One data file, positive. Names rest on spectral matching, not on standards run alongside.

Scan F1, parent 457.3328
457.332|100 precursor
439.323|45 C29H43O3+ (loss of H2O)
455.320|16
440.328|16
187.150|15 C14H19+
421.313|12 C29H41O2+ (loss of 2 H2O)
119.087|10 C9H11+
233.154|10 C15H21O2+
437.308|9
161.135|9
409.307|9
175.150|9 C13H19+
193.159|9 C13H21O+
159.117|9 C12H15+
Annotation: The ion is C29H45O4+. Estimated probability 1.00. Observed at 5.6 min.

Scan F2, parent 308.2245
308.223|100 precursor
290.212|24 C18H28NO2+ (loss of H2O)
181.110|17
95.085|10 C7H11+
179.131|6
291.206|6
84.081|6 C5H10N+
86.098|5 C5H12N+
208.141|5
273.195|5
195.138|5 C12H19O2+
282.174|5
306.216|5
163.075|5 C10H11O2+
Annotation: Ion formula probably C18H30NO3+. Estimated probability 0.77. Observed at 4.2 min.

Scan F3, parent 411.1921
177.057|100 C10H9O3+
411.193|69 precursor
265.157|56 C14H21N2O3+
147.043|42 C9H7O2+
235.144|38 C13H19N2O2+
145.030|30 C9H5O2+
409.222|17
375.262|15
409.281|11
178.062|10
291.141|10 C20H19O2+
120.078|8
86.092|8
84.044|7 C4H6NO+
Annotation: Ion C23H27N2O5+, likely [M+H]+ of C23H26N2O5; structure open. Estimated probability 0.91. Observed at 3.9 min.
Candidates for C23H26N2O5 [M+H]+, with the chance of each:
  COc1cc(C=CC(=O)NCCCCNC(=O)C=Cc2ccc(O)cc2)ccc1O, p=53%
  Coumaroyl feruloylputrescine, COc1cc(C=CC(=O)N(CCCCN)C(=O)C=Cc2ccc(O)cc2)ccc1O, p=4%
  other, p=43%

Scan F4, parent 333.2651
279.234|100 C18H31O2+ (loss of 3 H2O)
297.244|56 C18H33O3+ (loss of 2 H2O)
280.238|20
81.070|16 C6H9+
261.224|16 C18H29O+ (loss of H8O4)
298.249|13
331.083|12
123.119|12 C9H15+
277.222|10
97.102|9 C7H13+
149.134|9 C11H17+
315.054|9
107.087|8 C8H11+
95.086|7 C7H11+
Annotation: Ion C18H37O5+, likely [M+H]+ of C18H36O5; structure open. Likely class: Fatty Acyls. Estimated probability 0.94. Observed at 4.8 min.

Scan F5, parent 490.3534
473.328|100 C29H45O5+ (loss of NH3)
488.342|38
487.342|26
187.152|21
173.136|20
159.119|20 C12H15+
191.149|20
425.304|19 C28H41O3+ (loss of CH7NO2)
175.150|19 C13H19+
185.133|18 C14H17+
474.324|18 C28H44NO5+ (loss of CH4)
409.314|17 C28H41O2+ (loss of CH7NO3)
453.334|16
427.324|16 C28H43O3+ (loss of CH5NO2)
Annotation: The ion is C29H48NO5+. This ion alone may not settle the call. Estimated probability 0.92. Observed at 5.6 min.

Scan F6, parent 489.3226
453.300|100 C29H41O4+ (loss of 2 H2O)
471.310|75 C29H43O5+ (loss of H2O)
159.118|60 C12H15+
173.134|53 C13H17+
161.134|53 C12H17+
489.320|44 precursor
425.307|41 C28H41O3+ (loss of CH2O2 + H2O)
454.304|38
443.317|35 C28H43O4+ (loss of CH2O2)
133.103|34 C10H13+
435.288|33 C29H39O3+ (loss of 3 H2O)
223.135|32 C13H19O3+
147.118|26 C11H15+
207.140|24 C13H19O2+
Annotation: The ion is C29H45O6+. Estimated probability 0.94. Observed at 4.6 min.
Candidates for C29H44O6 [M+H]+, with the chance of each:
  CC1(C)CCC2(C(=O)O)CCC3=C(CCC4C3(C)CCC3C4(C)CC(O)C(O)C3(C)C(=O)O)C2C1, p=34%
  other, p=66%

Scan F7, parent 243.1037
133.066|100 C9H9O+
243.105|74 precursor
123.045|68 C7H7O2+
107.050|39 C7H7O+
108.054|9
124.048|8
137.061|7 C8H9O2+
149.060|5 C9H9O2+ (loss of C6H6O)
133.042|5
234.212|5
95.047|4
227.095|4
182.098|4
127.114|4
Annotation: C15H14O3, [M+H]+: Equol or an isomer (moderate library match). Oc1ccc(C2COc3cc(O)ccc3C2)cc1. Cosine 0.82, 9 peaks. Observed at 4.3 min.

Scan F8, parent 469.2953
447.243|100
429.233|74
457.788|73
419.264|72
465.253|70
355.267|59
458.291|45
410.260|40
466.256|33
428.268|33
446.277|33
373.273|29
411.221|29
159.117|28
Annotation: Unassigned. Observed at 5.0 min.

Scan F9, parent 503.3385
485.329|100 C30H45O5+ (loss of H2O)
467.317|86 C30H43O4+ (loss of 2 H2O)
503.341|82 precursor
468.322|43
501.321|33
457.333|31 C29H45O4+ (loss of CH2O2)
439.320|29 C29H43O3+ (loss of CH2O2 + H2O)
449.309|29 C30H41O3+ (loss of 3 H2O)
159.118|28 C12H15+
247.172|28 C16H23O2+
486.332|27
173.135|26
421.311|25 C29H41O2+ (loss of CH6O4)
145.103|24 C11H13+
Annotation: The ion is C30H47O6+. Estimated probability 1.00. Observed at 5.2 min.

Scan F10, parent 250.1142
250.113|100 precursor
182.051|43 C6H8N5S+ (loss of C5H8)
134.048|7 C5H4N5+
194.052|5 C7H8N5S+ (loss of C4H8)
183.049|3
204.141|3
165.023|3 C6H5N4S+ (loss of C5H11N)
232.133|3
156.075|2
167.026|2
233.142|1
184.046|1
215.179|1
201.146|1
Annotation: Ion C11H16N5S+, likely [M+H]+ of C11H15N5S; structure open. Estimated probability 0.95. Observed at 4.5 min.
Candidates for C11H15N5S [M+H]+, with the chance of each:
  N-(3-methylbut-2-enyl)-2-methylsulfanyl-7H-purin-6-amine, CSc1nc(NCC=C(C)C)c2[nH]cnc2n1, p=34%
  other, p=66%

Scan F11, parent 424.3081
371.260|100 C24H35O3+ (loss of 2 H2O + NH3)
424.312|91 precursor
372.265|48
353.251|32 C24H33O2+ (loss of H9NO3)
389.266|31
373.275|25
405.269|22
407.278|20 C24H39O5+ (loss of NH3)
335.239|19 C24H31O+ (loss of H11NO4)
355.265|18
405.320|16
159.116|14 C12H15+
422.285|13
133.101|11 C10H13+
Annotation: The ion is C24H42NO5+. Estimated probability 0.98. Observed at 5.6 min.
Candidates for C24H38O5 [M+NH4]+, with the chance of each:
  3-alpha-7-beta-12-keto, CC(CCC(=O)O)C1CCC2C3C(O)CC4CC(O)CCC4(C)C3CC(=O)C12C, p=18%
  7-Ketodeoxycholic acid, CC(CCC(=O)O)C1CCC2C3C(=O)CC4CC(O)CCC4(C)C3CC(O)C12C, p=8%
  3-Dehydrocholic acid, CC(CCC(=O)O)C1CCC2C3C(O)CC4CC(=O)CCC4(C)C3CC(O)C12C, p=5%
  other, p=69%

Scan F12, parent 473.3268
473.329|100 precursor
455.318|34 C29H43O4+ (loss of H2O)
457.330|19
397.276|16 C26H37O3+ (loss of C3H8O2)
159.118|12 C12H15+
173.135|11
456.320|10
437.304|10 C29H41O3+ (loss of 2 H2O)
133.102|9 C10H13+
471.339|8
439.327|8
431.280|6 C26H39O5+ (loss of C3H6)
161.133|6 C12H17+
470.333|6
Annotation: The ion is C29H45O5+. Estimated probability 1.00. Observed at 5.4 min.

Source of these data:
Organism: Mus musculus
MS platform: maXis
Preparation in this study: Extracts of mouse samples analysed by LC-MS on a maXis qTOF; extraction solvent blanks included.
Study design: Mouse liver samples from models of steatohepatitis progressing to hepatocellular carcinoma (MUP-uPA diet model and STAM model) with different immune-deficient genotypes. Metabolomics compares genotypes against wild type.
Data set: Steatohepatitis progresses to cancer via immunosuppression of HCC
